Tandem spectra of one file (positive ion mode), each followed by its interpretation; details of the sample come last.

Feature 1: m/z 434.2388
TOP:
74.0965 [C4H12N+],97.0651 [C6H9O+],99.0443 [C5H7O2+]
HIGH:
55.0545 [C4H7+],57.0337 [C3H5O+],71.0492 [C4H7O+],85.0285 [C4H5O2+],85.0649 [C5H9O+],101.0601 [C5H9O2+],111.0807 [C7H11O+],113.0599 [C6H9O2+],115.0756 [C6H11O2+],123.0806,131.0703 [C6H11O3+],141.0908 [C8H13O2+],434.2364 [C20H36NO9+ precursor]
MID:
59.0493 [C3H7O+],73.0649 [C4H9O+],83.0492 [C5H7O+],95.0495 [C6H7O+],95.0858 [C7H11+],109.0651 [C7H9O+]
-> Composition C20H36NO9+; not identified further. Retention 436 s.

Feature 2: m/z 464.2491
TOP:
97.0651 [C6H9O+],99.0443 [C5H7O2+],113.0599 [C6H9O2+]
HIGH:
95.0857 [C7H11+],101.0600 [C5H9O2+],109.0650 [C7H9O+],111.0807 [C7H11O+],115.0755 [C6H11O2+],123.0805
MID:
55.0545 [C4H7+],57.0337 [C3H5O+],59.0493 [C3H7O+],69.0699 [C5H9+],71.0492 [C4H7O+],74.0964 [C4H12N+],83.0492 [C5H7O+],85.0649 [C5H9O+],93.0702 [C7H9+],95.0493 [C6H7O+],111.0443 [C6H7O2+],125.0598 [C7H9O2+],157.0860 [C8H13O3+]
-> Composition C21H38NO10+; not identified further. This ion alone may not settle the call. Retention 342 s.

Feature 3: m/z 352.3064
TOP:
89.0599,195.1225 [C8H19O5+],335.2795 [C18H39O5+]
HIGH:
57.0701 [C4H9+],71.0856 [C5H11+],85.1013 [C6H13+],133.0859
MID:
83.0856 [C6H11+],107.0705 [C4H11O3+],151.0966 [C6H15O4+],177.1119
LOW:
99.1172 [C7H15+],141.1638 [C10H21+]
-> Likely formula C18H38O5 ([M+NH4]+, ion C18H42NO5+). Class: Organooxygen compounds. Retention 469 s.
Structure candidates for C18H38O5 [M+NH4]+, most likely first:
2-[2-[2-(2-decoxyethoxy)ethoxy]ethoxy]ethanol, CCCCCCCCCCOCCOCCOCCOCCO: 0.37
2-[2-[2-[2-(8-methylnonoxy)ethoxy]ethoxy]ethoxy]ethanol, CC(C)CCCCCCCOCCOCCOCCOCCO: 0.05
other: 0.58

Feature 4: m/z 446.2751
TOP:
74.0965,97.0651 [C6H9O+],99.0443 [C5H7O2+],113.0599 [C6H9O2+]
HIGH:
101.0600 [C5H9O2+],109.0651 [C7H9O+],111.0443 [C6H7O2+],111.0807 [C7H11O+],115.0756 [C6H11O2+],123.0805,125.0598 [C7H9O2+],169.0859 [C9H13O3+]
MID:
95.0858 [C7H11+],99.0807 [C6H11O+],121.1013 [C9H13+],127.0754 [C7H11O2+],130.1590,137.0960 [C9H13O+],139.0752 [C8H11O2+],153.0911 [C9H13O2+],157.0859 [C8H13O3+],183.1016 [C10H15O3+]
-> Composition C22H40NO8+; not identified further. Retention 338 s.

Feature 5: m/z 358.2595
TOP:
74.0965
HIGH:
287.2006 [C19H27O2+],305.2113 [C19H29O3+],323.2216 [C19H31O4+],341.2323 [C19H33O5+]
MID:
95.0858 [C7H11+],97.0651 [C6H9O+],99.0443 [C5H7O2+],101.0601 [C5H9O2+],109.1014 [C8H13+],111.0806 [C7H11O+],113.0599 [C6H9O2+],123.0806,137.0960 [C9H13O+],149.1326 [C11H17+],151.1117 [C10H15O+],153.0910 [C9H13O2+],155.1066 [C9H15O2+],177.1272 [C12H17O+],235.2058 [C16H27O+],277.2162 [C18H29O2+],295.2265 [C18H31O3+]
-> Composition C19H36NO5+; not identified further. Retention 388 s.

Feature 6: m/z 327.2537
TOP:
69.0699 [C5H9+],97.1015 [C7H13+],155.1067 [C9H15O2+],263.2372 [C18H31O+]
HIGH:
83.0857 [C6H11+],95.0858 [C7H11+],109.1014 [C8H13+],111.1171 [C8H15+],137.0961 [C9H13O+],179.1429 [C12H19O+]
MID:
57.0701 [C4H9+],71.0856 [C5H11+],113.0599 [C6H9O2+],121.1013 [C9H13+],123.1170 [C9H15+],153.1638,193.1588 [C13H21O+],197.1535 [C12H21O2+],245.2265 [C18H29+],281.2477,291.2318 [C19H31O2+],327.2526 [C19H35O4+ precursor]
-> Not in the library, but it fragments like FA 18:2 offset by +46.0055 = +CH2O2. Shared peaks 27, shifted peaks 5. That gives C19H34O4 ([M+H]+). The link is tentative. Retention 462 s.

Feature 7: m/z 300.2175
TOP:
247.1693 [C16H23O2+],265.1798 [C16H25O3+],283.1905 [C16H27O4+]
HIGH:
109.1014 [C8H13+],137.0960 [C9H13O+],155.1066,219.1744 [C15H23O+],237.1850 [C15H25O2+]
MID:
111.0807 [C7H11O+],211.1480,229.1589 [C16H21O+]
LOW:
95.0858 [C7H11+],201.1636 [C15H21+]
-> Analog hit: Isolactarorufin | CC1(C)CC2C(C1)C(C)(O)C13CC1(COC3=O)C2O | [M+NH4]+ | delta +16.0313 | +CH4. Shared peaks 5, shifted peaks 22. Likely C16H26O4, observed as [M+NH4]+. The formula is firmer than the structure. Retention 368 s.

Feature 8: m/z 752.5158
TOP:
89.0599 [C4H9O2+],133.0858 [C6H13O3+]
HIGH:
57.0701 [C4H9+],87.0442 [C4H7O2+],97.0651 [C6H9O+],130.1590,177.1122 [C8H17O4+],233.1900 [C16H25O+],277.2163 [C18H29O2+]
MID:
74.0965,99.0443 [C5H7O2+],101.0601 [C5H9O2+],113.0599 [C6H9O2+],115.0755 [C6H11O2+],121.0648 [C8H9O+],123.0805,131.0704 [C6H11O3+],147.0804 [C10H11O+],165.0908 [C10H13O2+],175.0968 [C8H15O4+],735.4892 [C38H71O13+],752.5156 [C38H74NO13+ precursor]
-> Composition C38H74NO13+; not identified further. Class: Benzene and substituted derivatives. Retention 435 s.

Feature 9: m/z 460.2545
TOP:
74.0965,97.0651 [C6H9O+],99.0443 [C5H7O2+],123.0805,130.1590,169.0860 [C9H13O3+]
HIGH:
95.0858 [C7H11+],101.0601 [C5H9O2+],109.0651 [C7H9O+],111.0443 [C6H7O2+],111.0807 [C7H11O+],113.0599 [C6H9O2+],115.0756 [C6H11O2+],121.1013 [C9H13+],125.0597 [C7H9O2+],127.0753 [C7H11O2+],137.0960 [C9H13O+],139.0753 [C8H11O2+]
MID:
109.1015 [C8H13+],153.0912 [C9H13O2+],157.0861 [C8H13O3+],183.1016 [C10H15O3+]
-> Composition C22H38NO9+; not identified further. Retention 332 s.

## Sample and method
Organism listed for the study: Cyanobacteria
Acquired on: Q Exactive
Preparation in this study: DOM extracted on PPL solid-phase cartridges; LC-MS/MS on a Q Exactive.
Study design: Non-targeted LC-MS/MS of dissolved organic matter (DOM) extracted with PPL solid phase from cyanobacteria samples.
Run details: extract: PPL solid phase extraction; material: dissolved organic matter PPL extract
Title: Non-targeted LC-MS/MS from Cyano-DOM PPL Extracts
